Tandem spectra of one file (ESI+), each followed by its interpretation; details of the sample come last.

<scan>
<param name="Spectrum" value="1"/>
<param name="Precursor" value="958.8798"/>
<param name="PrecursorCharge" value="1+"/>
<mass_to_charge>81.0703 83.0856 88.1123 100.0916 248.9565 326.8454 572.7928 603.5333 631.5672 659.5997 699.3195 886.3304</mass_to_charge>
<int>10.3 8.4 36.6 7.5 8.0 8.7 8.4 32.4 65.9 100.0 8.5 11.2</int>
<ann>"C6H9+" "C6H11+" "" "" "" "" "" "C39H71O4+" "C41H75O4+" "C43H79O4+" "" ""</ann>
</scan>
The ion is C61H116NO6+. Class: Glycerolipids. (p = 1.00).

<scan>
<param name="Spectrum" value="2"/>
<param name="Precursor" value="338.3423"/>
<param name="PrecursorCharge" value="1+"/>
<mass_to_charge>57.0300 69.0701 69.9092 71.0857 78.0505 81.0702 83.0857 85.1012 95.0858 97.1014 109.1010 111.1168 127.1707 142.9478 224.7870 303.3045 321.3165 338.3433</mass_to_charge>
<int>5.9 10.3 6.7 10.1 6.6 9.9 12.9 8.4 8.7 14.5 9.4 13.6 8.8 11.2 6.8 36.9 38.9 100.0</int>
<ann>"" "C5H9+" "" "C5H11+" "" "C6H9+" "C6H11+" "C6H13+" "C7H11+" "C7H13+" "C8H13+" "C8H15+" "" "" "" "C22H39+ (H2O + NH3 lost)" "C22H41O+ (NH3 lost)" "C22H44NO+ precursor"</ann>
</scan>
The ion is C22H44NO+. (p = 1.00).

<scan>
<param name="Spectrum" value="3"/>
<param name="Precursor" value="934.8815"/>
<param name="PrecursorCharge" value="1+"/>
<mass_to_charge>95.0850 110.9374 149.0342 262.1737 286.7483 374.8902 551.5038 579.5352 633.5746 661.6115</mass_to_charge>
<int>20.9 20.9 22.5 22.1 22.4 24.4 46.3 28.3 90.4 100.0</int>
<ann>"C7H11+" "" "" "" "" "" "C35H67O4+" "C37H71O4+" "" "C43H81O4+"</ann>
</scan>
Lipid: TG 56:1 (C59H112O6, [M+NH4]+).

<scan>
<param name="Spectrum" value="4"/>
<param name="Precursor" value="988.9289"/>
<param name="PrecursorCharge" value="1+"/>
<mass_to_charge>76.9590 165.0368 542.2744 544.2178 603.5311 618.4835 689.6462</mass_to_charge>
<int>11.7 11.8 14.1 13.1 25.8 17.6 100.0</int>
<ann>"" "" "" "" "" "" "C45H85O4+"</ann>
</scan>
Lipid: TG 60:2 (C63H118O6, [M+NH4]+).

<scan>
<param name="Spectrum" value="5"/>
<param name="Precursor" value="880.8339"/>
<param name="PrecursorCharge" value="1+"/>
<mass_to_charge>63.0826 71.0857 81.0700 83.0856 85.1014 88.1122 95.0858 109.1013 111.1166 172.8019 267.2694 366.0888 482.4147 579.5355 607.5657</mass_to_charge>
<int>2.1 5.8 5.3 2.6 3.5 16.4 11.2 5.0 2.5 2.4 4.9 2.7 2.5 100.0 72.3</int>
<ann>"" "C5H11+" "C6H9+" "" "" "" "C7H11+" "C8H13+" "" "" "C18H35O+" "" "" "C37H71O4+" "C39H75O4+"</ann>
</scan>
The ion is C55H110NO6+. (p = 1.00).

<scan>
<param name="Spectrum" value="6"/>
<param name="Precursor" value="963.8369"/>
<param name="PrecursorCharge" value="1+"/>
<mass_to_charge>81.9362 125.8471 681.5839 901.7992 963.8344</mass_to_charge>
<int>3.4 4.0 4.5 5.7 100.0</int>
<ann>"" "" "C45H77O4+" "" "C61H112NaO6+ precursor"</ann>
</scan>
Tentative composition C61H112NaO6+.

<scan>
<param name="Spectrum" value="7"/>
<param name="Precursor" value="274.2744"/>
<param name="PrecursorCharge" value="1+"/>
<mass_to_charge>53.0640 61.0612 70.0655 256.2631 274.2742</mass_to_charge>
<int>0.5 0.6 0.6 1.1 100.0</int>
<ann>"" "" "C4H8N+" "C16H34NO+ (H2O lost)" "C16H36NO2+ precursor"</ann>
</scan>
The ion is C16H36NO2+. (p = 0.97).
Ranked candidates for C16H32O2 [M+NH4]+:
  Ethyl myristate, CCCCCCCCCCCCCC(=O)OCC: 0.06
  Butyl laurate, CCCCCCCCCCCC(=O)OCCCC: 0.06
  Hexyl decanoate, CCCCCCCCCC(=O)OCCCCCC: 0.05
  none of these: 0.83

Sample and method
Source: Homo sapiens
Instrument: Thermo Q Exactive Orbitrap
Sample metadata: method: positive polarity, reversed-phase C18; extract: butanol-methanol (1:1); material: LNCaP AI cells; strain: LNCaP AI; chromatography: Reversed phase; Acquity CSH C18 (100 x 2.1mm, 1.7um)
Project: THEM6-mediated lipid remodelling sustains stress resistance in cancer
